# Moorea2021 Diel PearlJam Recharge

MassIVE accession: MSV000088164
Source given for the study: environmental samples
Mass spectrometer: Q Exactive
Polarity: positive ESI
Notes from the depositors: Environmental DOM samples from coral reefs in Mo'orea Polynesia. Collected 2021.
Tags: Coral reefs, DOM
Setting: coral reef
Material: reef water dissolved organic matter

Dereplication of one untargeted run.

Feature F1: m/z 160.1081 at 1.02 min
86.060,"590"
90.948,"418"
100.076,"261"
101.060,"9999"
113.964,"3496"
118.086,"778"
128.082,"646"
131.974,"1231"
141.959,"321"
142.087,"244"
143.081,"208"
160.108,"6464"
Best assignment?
Likely formula C6H13N3O2 ([M+H]+, ion C6H14N3O2+). Likely class: Carboxylic acids and derivatives. (p = 0.99).
Fragment ions: 86.060 = C4H8NO+ (C2H6N2O lost); 101.060 = C5H9O2+ (CH5N3 lost); 118.086 = C5H12NO2+ (CH2N2 lost); 128.082 = C5H10N3O+ (CH4O lost); 160.108 = precursor
Chance of each structure for C6H13N3O2 [M+H]+: Guanidinobutyric acid methyl ester, COC(=O)CCCNC(=N)N (37%); delta-guanidinovaleric acid, N=C(N)NCCCCC(=O)O (7%); not listed (56%)

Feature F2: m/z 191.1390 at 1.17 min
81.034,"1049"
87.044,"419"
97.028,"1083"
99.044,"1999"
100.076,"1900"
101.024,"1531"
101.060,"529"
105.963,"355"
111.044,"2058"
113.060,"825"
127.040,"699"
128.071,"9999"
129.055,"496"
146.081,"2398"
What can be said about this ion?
Ion formula C8H19N2O3+; adduct and structure open. (p = 1.00).
Fragment ions: 81.034 = C5H5O+ (C3H14N2O2 lost); 87.044 = C4H7O2+ (C4H12N2O lost); 97.028 = C5H5O2+ (C3H14N2O lost); 99.044 = C5H7O2+ (C3H12N2O lost); 100.076 = C5H10NO+ (C3H9NO2 lost); 101.024 = C4H5O3+ (C4H14N2 lost); 101.060 = C5H9O2+ (C3H10N2O lost); 113.060 = C6H9O2+ (C2H10N2O lost); 128.071 = C6H10NO2+ (C2H9NO lost); 146.081 = C6H12NO3+ (C2H7N lost)

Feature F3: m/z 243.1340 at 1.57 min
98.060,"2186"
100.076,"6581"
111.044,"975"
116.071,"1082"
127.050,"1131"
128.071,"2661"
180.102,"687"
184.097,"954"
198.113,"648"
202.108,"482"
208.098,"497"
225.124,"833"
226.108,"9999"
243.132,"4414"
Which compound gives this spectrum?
Ion formula C11H19N2O4+; adduct and structure open. (p = 1.00).
Fragment ions: 98.060 = C5H8NO+ (C6H11NO3 lost); 100.076 = C5H10NO+ (C6H9NO3 lost); 111.044 = C6H7O2+ (C5H12N2O2 lost); 116.071 = C5H10NO2+ (C6H9NO2 lost); 127.050 = C5H7N2O2+ (C6H12O2 lost); 128.071 = C6H10NO2+ (C5H9NO2 lost); 180.102 = C10H14NO2+ (CH5NO2 lost); 184.097 = C9H14NO3+ (C2H5NO lost); 198.113 = C10H16NO3+ (CH3NO lost); 202.108 = C9H16NO4+ (C2H3N lost); 208.098 = C11H14NO3+ (H2O + NH3 lost); 225.124 = C11H17N2O3+ (H2O lost); 226.108 = C11H16NO4+ (NH3 lost); 243.132 = precursor

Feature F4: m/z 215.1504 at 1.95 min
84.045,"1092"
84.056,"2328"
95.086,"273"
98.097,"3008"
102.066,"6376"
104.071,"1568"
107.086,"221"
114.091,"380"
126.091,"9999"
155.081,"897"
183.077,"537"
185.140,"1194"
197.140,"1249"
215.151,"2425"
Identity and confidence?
Ion formula C9H19N4O2+; adduct and structure open. (p = 0.98).
Fragment ions: 84.045 = C4H6NO+ (C5H13N3O lost); 84.056 = C3H6N3+ (C6H13NO2 lost); 98.097 = C6H12N+ (C3H7N3O2 lost); 102.066 = C3H8N3O+ (C6H11NO lost); 126.091 = C7H12NO+ (C2H7N3O lost); 155.081 = C7H11N2O2+ (C2H8N2 lost); 185.140 = C8H17N4O+ (CH2O lost); 197.140 = C9H17N4O+ (H2O lost); 215.151 = precursor

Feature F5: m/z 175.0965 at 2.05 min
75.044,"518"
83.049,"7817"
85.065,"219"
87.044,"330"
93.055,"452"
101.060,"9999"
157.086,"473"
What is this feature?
Ion formula C8H15O4+; adduct and structure open. (p = 1.00).
Fragment ions: 75.044 = C3H7O2+ (C5H8O2 lost); 83.049 = C5H7O+ (C3H8O3 lost); 93.055 = C3H9O3+ (C5H6O lost); 101.060 = C5H9O2+ (C3H6O2 lost); 157.086 = C8H13O3+ (H2O lost)

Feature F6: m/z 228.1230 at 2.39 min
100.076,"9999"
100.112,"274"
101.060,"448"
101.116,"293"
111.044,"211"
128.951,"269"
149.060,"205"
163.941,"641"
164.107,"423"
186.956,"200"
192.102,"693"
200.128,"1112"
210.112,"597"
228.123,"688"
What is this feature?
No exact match. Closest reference: 3-hydroxypentanoyl 5-aminovaleric acid, CCC(O)CC(=O)NCCCCC(=O)O ([M+H-H2O]+ 200.1281), shifted by +27.9949 (+CO). Ion formula C11H18NO4+. The formula is firmer than the structure.
Fragment ions: 100.076 = C5H10NO+ (C6H8O3 lost); 101.060 = C5H9O2+ (C6H9NO2 lost); 111.044 = C6H7O2+ (C5H11NO2 lost); 200.128 = C10H18NO3+ (CO lost); 210.112 = C11H16NO3+ (H2O lost); 228.123 = precursor

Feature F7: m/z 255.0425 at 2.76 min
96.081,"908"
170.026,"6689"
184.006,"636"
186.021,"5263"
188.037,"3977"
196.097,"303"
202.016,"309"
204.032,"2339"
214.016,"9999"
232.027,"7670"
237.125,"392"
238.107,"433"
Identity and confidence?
Unassigned.

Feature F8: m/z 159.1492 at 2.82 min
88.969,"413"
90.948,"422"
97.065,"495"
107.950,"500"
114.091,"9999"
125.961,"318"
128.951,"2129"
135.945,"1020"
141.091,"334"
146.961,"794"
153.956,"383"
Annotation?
Likely formula C8H18N2O ([M+H]+, ion C8H19N2O+). (p = 0.95).
Fragment ions: 114.091 = C6H12NO+ (C2H7N lost)

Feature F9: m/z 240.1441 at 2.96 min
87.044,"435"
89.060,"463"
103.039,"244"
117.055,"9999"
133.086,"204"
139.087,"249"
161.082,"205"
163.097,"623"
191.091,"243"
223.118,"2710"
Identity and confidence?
Ion formula C9H22NO6+; adduct and structure open. (p = 1.00).
Fragment ions: 87.044 = C4H7O2+ (C5H15NO4 lost); 89.060 = C4H9O2+ (C5H13NO4 lost); 117.055 = C5H9O3+ (C4H13NO3 lost); 163.097 = C7H15O4+ (C2H7NO2 lost); 223.118 = C9H19O6+ (NH3 lost)

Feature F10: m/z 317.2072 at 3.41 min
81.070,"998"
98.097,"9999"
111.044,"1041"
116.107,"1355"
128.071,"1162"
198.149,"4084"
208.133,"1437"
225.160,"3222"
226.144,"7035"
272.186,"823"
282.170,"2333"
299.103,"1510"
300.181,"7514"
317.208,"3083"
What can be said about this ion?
Ion formula C15H29N2O5+; adduct and structure open. (p = 0.97).
Fragment ions: 81.070 = C6H9+; 98.097 = C6H12N+; 111.044 = C6H7O2+; 116.107 = C6H14NO+; 128.071 = C6H10NO2+ (C9H19NO3 lost); 198.149 = C11H20NO2+ (C4H9NO3 lost); 208.133 = C12H18NO2+ (C3H11NO3 lost); 225.160 = C12H21N2O2+ (C3H8O3 lost); 226.144 = C12H20NO3+ (C3H9NO2 lost); 272.186 = C14H26NO4+ (CH3NO lost); 282.170 = C15H24NO4+ (H2O + NH3 lost); 300.181 = C15H26NO5+ (NH3 lost); 317.208 = precursor

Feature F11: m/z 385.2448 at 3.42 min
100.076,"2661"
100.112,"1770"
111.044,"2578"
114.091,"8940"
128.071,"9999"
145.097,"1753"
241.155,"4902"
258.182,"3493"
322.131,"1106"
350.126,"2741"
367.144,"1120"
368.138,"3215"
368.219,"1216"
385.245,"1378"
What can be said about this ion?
Likely formula C18H32N4O5 ([M+H]+, ion C18H33N4O5+). (p = 0.97).
Fragment ions: 100.076 = C5H10NO+; 100.112 = C6H14N+; 111.044 = C6H7O2+; 114.091 = C6H12NO+; 128.071 = C6H10NO2+; 145.097 = C6H13N2O2+; 241.155 = C12H21N2O3+ (C6H12N2O2 lost); 258.182 = C12H24N3O3+ (C6H9NO2 lost); 368.219 = C18H30N3O5+ (NH3 lost); 385.245 = precursor

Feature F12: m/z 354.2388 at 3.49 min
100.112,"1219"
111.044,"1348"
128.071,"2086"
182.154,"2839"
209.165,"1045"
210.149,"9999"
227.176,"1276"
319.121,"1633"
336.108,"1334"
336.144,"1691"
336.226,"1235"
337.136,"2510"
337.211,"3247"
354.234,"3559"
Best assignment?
Tentative composition C18H32N3O4+. (p = 0.76).
Fragment ions: 100.112 = C6H14N+; 111.044 = C6H7O2+; 128.071 = C6H10NO2+; 182.154 = C11H20NO+ (C7H12N2O3 lost); 209.165 = C12H21N2O+ (C6H11NO3 lost); 210.149 = C12H20NO2+ (C6H12N2O2 lost); 227.176 = C12H23N2O2+ (C6H9NO2 lost); 337.211 = C18H29N2O4+ (NH3 lost)

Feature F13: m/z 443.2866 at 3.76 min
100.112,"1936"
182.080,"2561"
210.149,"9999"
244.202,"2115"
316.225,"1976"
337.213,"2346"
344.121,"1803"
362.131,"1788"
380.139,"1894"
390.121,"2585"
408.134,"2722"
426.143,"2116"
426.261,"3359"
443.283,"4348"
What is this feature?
Likely formula C21H38N4O6 ([M+H]+, ion C21H39N4O6+). Likely class: Carboxylic acids and derivatives. (p = 0.83).
Fragment ions: 100.112 = C6H14N+; 182.080 = C7H10N4O2+•; 210.149 = C12H20NO2+; 244.202 = C12H26N3O2+ (C9H13NO4 lost); 337.213 = C18H29N2O4+ (C3H10N2O2 lost); 426.261 = C21H36N3O6+ (NH3 lost); 443.283 = precursor

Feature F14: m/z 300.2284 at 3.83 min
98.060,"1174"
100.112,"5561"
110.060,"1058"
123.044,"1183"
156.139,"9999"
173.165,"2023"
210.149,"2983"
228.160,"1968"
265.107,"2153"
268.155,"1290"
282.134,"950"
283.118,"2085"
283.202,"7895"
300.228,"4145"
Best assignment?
Likely formula C15H29N3O3 ([M+H]+, ion C15H30N3O3+). (p = 0.86).
Fragment ions: 98.060 = C5H8NO+; 100.112 = C6H14N+; 110.060 = C6H8NO+ (C9H22N2O2 lost); 123.044 = C7H7O2+ (C8H23N3O lost); 156.139 = C9H18NO+ (C6H12N2O2 lost); 173.165 = C9H21N2O+ (C6H9NO2 lost); 210.149 = C12H20NO2+ (C3H10N2O lost); 228.160 = C12H22NO3+ (C3H8N2 lost); 283.202 = C15H27N2O3+ (NH3 lost); 300.228 = precursor

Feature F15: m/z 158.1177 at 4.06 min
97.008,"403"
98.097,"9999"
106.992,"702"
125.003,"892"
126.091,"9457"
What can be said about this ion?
Likely formula C8H15NO2 ([M+H]+, ion C8H16NO2+). (p = 0.95).
Fragment ions: 98.097 = C6H12N+ (C2H4O2 lost); 126.091 = C7H12NO+ (CH4O lost)
Chance of each structure for C8H15NO2 [M+H]+: methyl (3S)-1-methylpiperidine-3-carboxylate, COC(=O)C1CCCN(C)C1 (43%); methyl 1-methylpiperidine-4-carboxylate, COC(=O)C1CCN(C)CC1 (4%); not listed (53%)

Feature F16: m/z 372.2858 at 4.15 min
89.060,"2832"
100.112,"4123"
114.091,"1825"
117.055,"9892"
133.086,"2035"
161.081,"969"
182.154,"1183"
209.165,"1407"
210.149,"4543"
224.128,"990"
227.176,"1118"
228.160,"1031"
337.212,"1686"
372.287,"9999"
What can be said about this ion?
Tentative composition C19H38N3O4+. (p = 0.67).
Fragment ions: 100.112 = C6H14N+; 114.091 = C6H12NO+; 117.055 = C5H9O3+; 161.081 = C7H13O4+; 182.154 = C11H20NO+ (C8H18N2O3 lost); 209.165 = C12H21N2O+ (C7H17NO3 lost); 210.149 = C12H20NO2+ (C7H18N2O2 lost); 227.176 = C12H23N2O2+ (C7H15NO2 lost); 228.160 = C12H22NO3+ (C7H16N2O lost); 372.287 = precursor

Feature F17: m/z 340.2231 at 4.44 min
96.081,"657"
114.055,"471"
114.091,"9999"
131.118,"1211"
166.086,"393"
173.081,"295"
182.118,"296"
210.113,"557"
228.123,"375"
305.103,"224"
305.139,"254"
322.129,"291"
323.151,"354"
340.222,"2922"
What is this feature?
Likely formula C17H29N3O4 ([M+H]+, ion C17H30N3O4+). (p = 0.85).
Fragment ions: 96.081 = C6H10N+; 114.055 = C5H8NO2+; 114.091 = C6H12NO+; 131.118 = C6H15N2O+; 210.113 = C11H16NO3+ (C6H14N2O lost); 340.222 = precursor

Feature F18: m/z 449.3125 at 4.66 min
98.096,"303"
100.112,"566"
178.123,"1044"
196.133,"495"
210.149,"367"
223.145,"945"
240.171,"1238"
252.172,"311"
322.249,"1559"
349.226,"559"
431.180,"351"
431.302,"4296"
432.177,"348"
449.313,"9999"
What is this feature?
Ion formula C24H41N4O4+; adduct and structure open. (p = 0.99).
Fragment ions: 98.096 = C6H12N+; 100.112 = C6H14N+; 178.123 = C11H16NO+; 196.133 = C11H18NO2+; 210.149 = C12H20NO2+; 223.145 = C12H19N2O2+; 240.171 = C12H22N3O2+; 252.172 = C13H22N3O2+ (C11H19NO2 lost); 322.249 = C18H32N3O2+ (C6H9NO2 lost); 349.226 = C20H31NO4+•; 431.302 = C24H39N4O3+ (H2O lost); 449.313 = precursor

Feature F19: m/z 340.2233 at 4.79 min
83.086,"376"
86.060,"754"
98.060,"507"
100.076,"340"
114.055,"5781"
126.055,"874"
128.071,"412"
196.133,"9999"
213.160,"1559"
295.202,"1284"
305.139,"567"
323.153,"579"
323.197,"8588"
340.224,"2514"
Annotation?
Tentative composition C17H30N3O4+. (p = 0.85).
Fragment ions: 86.060 = C4H8NO+; 98.060 = C5H8NO+; 114.055 = C5H8NO2+; 126.055 = C6H8NO2+; 128.071 = C6H10NO2+; 196.133 = C11H18NO2+ (C6H12N2O2 lost); 213.160 = C11H21N2O2+ (C6H9NO2 lost); 295.202 = C16H27N2O3+ (CH3NO lost); 323.197 = C17H27N2O4+ (NH3 lost); 340.224 = precursor

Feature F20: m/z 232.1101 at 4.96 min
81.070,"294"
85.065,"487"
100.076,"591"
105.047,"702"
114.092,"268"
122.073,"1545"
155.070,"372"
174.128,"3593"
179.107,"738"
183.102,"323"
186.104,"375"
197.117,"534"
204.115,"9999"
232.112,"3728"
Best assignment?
Ion formula C11H19ClNO2+; adduct and structure open. (p = 0.91).
Fragment ions: 85.065 = C5H9O+ (C6H10ClNO lost); 100.076 = C5H10NO+ (C6H9ClO lost); 105.047 = C5H10Cl+ (C6H9NO2 lost); 122.073 = C5H13ClN+ (C6H6O2 lost); 204.115 = C10H19ClNO+ (CO lost); 232.112 = precursor

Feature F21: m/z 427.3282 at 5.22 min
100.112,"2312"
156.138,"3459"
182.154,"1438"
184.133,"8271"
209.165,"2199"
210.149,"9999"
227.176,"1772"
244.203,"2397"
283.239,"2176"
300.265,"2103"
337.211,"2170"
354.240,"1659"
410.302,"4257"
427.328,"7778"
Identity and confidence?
Likely formula C22H42N4O4 ([M+H]+, ion C22H43N4O4+). (p = 0.96).
Fragment ions: 100.112 = C6H14N+; 156.138 = C9H18NO+; 182.154 = C11H20NO+; 184.133 = C10H18NO2+; 209.165 = C12H21N2O+; 210.149 = C12H20NO2+; 227.176 = C12H23N2O2+; 244.203 = C12H26N3O2+ (C10H17NO2 lost); 283.239 = C16H31N2O2+ (C6H12N2O2 lost); 300.265 = C16H34N3O2+ (C6H9NO2 lost); 354.240 = C18H32N3O4+ (C4H11N lost); 410.302 = C22H40N3O4+ (NH3 lost); 427.328 = precursor

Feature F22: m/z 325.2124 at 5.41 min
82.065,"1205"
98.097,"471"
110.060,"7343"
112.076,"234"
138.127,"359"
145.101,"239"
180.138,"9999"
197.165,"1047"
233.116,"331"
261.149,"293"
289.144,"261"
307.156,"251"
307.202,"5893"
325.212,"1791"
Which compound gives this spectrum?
Ion formula C17H29N2O4+; adduct and structure open. (p = 0.99).
Fragment ions: 82.065 = C5H8N+; 98.097 = C6H12N+; 110.060 = C6H8NO+; 180.138 = C11H18NO+ (C6H11NO3 lost); 197.165 = C11H21N2O+ (C6H8O3 lost); 307.202 = C17H27N2O3+ (H2O lost); 325.212 = precursor

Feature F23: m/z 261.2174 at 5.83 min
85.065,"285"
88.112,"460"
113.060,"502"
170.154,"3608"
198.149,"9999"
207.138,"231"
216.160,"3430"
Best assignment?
Ion formula C13H29N2O3+; adduct and structure open. (p = 0.98).
Fragment ions: 88.112 = C5H14N+ (C8H15NO3 lost); 113.060 = C6H9O2+ (C7H20N2O lost); 170.154 = C10H20NO+ (C3H9NO2 lost); 198.149 = C11H20NO2+ (C2H9NO lost); 216.160 = C11H22NO3+ (C2H7N lost)

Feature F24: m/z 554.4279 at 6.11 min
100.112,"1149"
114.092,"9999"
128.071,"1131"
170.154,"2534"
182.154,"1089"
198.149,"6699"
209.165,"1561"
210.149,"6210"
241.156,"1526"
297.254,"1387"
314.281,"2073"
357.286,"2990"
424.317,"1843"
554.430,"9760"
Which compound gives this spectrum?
Likely formula C29H55N5O5 ([M+H]+, ion C29H56N5O5+). (p = 0.98).
Fragment ions: 100.112 = C6H14N+; 114.092 = C6H12NO+; 128.071 = C6H10NO2+; 170.154 = C10H20NO+; 182.154 = C11H20NO+; 198.149 = C11H20NO2+; 209.165 = C12H21N2O+; 210.149 = C12H20NO2+; 241.156 = C12H21N2O3+; 297.254 = C17H33N2O2+; 314.281 = C17H36N3O2+; 357.286 = C18H37N4O3+ (C11H19NO2 lost); 424.317 = C23H42N3O4+ (C6H14N2O lost); 554.430 = precursor

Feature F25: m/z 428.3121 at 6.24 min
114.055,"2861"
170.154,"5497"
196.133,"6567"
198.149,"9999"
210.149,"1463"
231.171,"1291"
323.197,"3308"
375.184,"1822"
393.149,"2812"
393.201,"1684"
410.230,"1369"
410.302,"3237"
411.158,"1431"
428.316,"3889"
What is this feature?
Likely formula C22H41N3O5 ([M+H]+, ion C22H42N3O5+). (p = 0.90).
Fragment ions: 114.055 = C5H8NO2+; 170.154 = C10H20NO+; 196.133 = C11H18NO2+; 198.149 = C11H20NO2+; 210.149 = C12H20NO2+; 231.171 = C11H23N2O3+ (C11H19NO2 lost); 410.302 = C22H40N3O4+ (H2O lost); 428.316 = precursor

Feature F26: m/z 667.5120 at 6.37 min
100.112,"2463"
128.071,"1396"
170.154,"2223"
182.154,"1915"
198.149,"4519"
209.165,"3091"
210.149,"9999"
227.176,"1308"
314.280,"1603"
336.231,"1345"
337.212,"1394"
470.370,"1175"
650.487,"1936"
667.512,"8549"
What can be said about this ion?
Likely formula C35H66N6O6 ([M+H]+, ion C35H67N6O6+). (p = 0.96).
Fragment ions: 100.112 = C6H14N+; 128.071 = C6H10NO2+; 170.154 = C10H20NO+; 182.154 = C11H20NO+; 198.149 = C11H20NO2+; 209.165 = C12H21N2O+; 210.149 = C12H20NO2+; 227.176 = C12H23N2O2+; 314.280 = C17H36N3O2+; 337.212 = C18H29N2O4+; 470.370 = C24H48N5O4+ (C11H19NO2 lost); 650.487 = C35H64N5O6+ (NH3 lost); 667.512 = precursor

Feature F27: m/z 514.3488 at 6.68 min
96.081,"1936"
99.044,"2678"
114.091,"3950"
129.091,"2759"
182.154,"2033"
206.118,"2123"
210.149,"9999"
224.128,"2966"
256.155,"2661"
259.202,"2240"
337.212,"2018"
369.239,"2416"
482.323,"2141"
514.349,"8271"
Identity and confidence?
Likely formula C26H47N3O7 ([M+H]+, ion C26H48N3O7+). Likely class: Fatty Acyls. (p = 0.99).
Fragment ions: 96.081 = C6H10N+; 99.044 = C5H7O2+; 114.091 = C6H12NO+; 129.091 = C7H13O2+; 182.154 = C11H20NO+; 206.118 = C12H16NO2+; 210.149 = C12H20NO2+; 224.128 = C12H18NO3+; 256.155 = C13H22NO4+; 259.202 = C13H27N2O3+; 337.212 = C18H29N2O4+ (C8H19NO3 lost); 369.239 = C19H33N2O5+ (C7H15NO2 lost); 482.323 = C25H44N3O6+ (CH4O lost); 514.349 = precursor
Chance of each structure for C26H47N3O7 [M+H]+: COC(=O)CCCCCNC(=O)CCCCCNC(=O)CCCCCNC(=O)CCCCC(=O)OC (46%); not listed (54%)

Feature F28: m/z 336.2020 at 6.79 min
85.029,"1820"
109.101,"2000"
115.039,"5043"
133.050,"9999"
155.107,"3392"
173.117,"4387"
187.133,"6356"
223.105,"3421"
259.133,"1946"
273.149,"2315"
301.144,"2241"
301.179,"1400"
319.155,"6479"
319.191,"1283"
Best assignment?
Ion formula C15H30NO7+; adduct and structure open. (p = 0.91).
Fragment ions: 85.029 = C4H5O2+; 109.101 = C8H13+; 115.039 = C5H7O3+; 133.050 = C5H9O4+; 155.107 = C9H15O2+ (C6H15NO5 lost); 173.117 = C9H17O3+ (C6H13NO4 lost); 187.133 = C10H19O3+ (C5H11NO4 lost)

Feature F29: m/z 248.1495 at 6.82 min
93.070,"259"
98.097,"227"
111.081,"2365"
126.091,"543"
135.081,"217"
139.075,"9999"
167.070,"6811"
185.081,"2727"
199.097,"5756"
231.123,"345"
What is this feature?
Likely formula C11H18O5 ([M+NH4]+, ion C11H22NO5+). (p = 0.97).
Fragment ions: 111.081 = C7H11O+ (C4H11NO4 lost); 139.075 = C8H11O2+ (C3H11NO3 lost); 167.070 = C9H11O3+ (C2H11NO2 lost); 185.081 = C9H13O4+ (C2H9NO lost); 199.097 = C10H15O4+ (CH7NO lost)

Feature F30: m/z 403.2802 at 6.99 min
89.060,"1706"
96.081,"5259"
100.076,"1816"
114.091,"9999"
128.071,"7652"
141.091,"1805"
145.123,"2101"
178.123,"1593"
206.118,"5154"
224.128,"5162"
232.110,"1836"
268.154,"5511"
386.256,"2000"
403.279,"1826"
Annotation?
Likely formula C20H38N2O6 ([M+H]+, ion C20H39N2O6+). (p = 0.96).
Fragment ions: 89.060 = C4H9O2+; 96.081 = C6H10N+; 100.076 = C5H10NO+; 114.091 = C6H12NO+; 128.071 = C6H10NO2+; 141.091 = C8H13O2+; 145.123 = C8H17O2+; 178.123 = C11H16NO+; 206.118 = C12H16NO2+ (C8H23NO4 lost); 403.279 = precursor

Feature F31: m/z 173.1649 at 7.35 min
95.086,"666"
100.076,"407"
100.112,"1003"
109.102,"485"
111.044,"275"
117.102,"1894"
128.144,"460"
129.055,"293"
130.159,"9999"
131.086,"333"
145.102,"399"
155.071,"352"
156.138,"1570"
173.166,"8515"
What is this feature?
Likely formula C9H20N2O ([M+H]+, ion C9H21N2O+). Likely class: Organic carbonic acids and derivatives. (p = 0.96).
Fragment ions: 95.086 = C7H11+ (C2H10N2O lost); 100.076 = C5H10NO+ (C4H11N lost); 100.112 = C6H14N+ (C3H7NO lost); 109.102 = C8H13+ (CH8N2O lost); 117.102 = C5H13N2O+ (C4H8 lost); 128.144 = C8H18N+ (CH3NO lost); 130.159 = C8H20N+ (HNCO lost); 156.138 = C9H18NO+ (NH3 lost); 173.166 = precursor
Chance of each structure for C9H20N2O [M+H]+: 1,1-dibutylurea, CCCCN(CCCC)C(N)=O (46%); not listed (54%)

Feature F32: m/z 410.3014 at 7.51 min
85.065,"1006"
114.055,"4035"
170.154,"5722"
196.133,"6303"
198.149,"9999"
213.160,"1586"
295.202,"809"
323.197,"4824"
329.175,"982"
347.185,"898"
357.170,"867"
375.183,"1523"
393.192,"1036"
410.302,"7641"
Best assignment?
Likely formula C22H39N3O4 ([M+H]+, ion C22H40N3O4+). (p = 0.84).
Fragment ions: 85.065 = C5H9O+; 114.055 = C5H8NO2+; 170.154 = C10H20NO+; 196.133 = C11H18NO2+; 198.149 = C11H20NO2+; 213.160 = C11H21N2O2+ (C11H19NO2 lost); 295.202 = C16H27N2O3+ (C6H13NO lost); 323.197 = C17H27N2O4+ (C5H13N lost); 410.302 = precursor

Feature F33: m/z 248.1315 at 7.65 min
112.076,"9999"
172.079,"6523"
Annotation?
Level 4: C11H21NO3S | [M+H]+.
Fragment ions: 112.076 = C6H10NO+ (C5H12O2S lost); 172.079 = C8H14NOS+ (C3H8O2 lost)
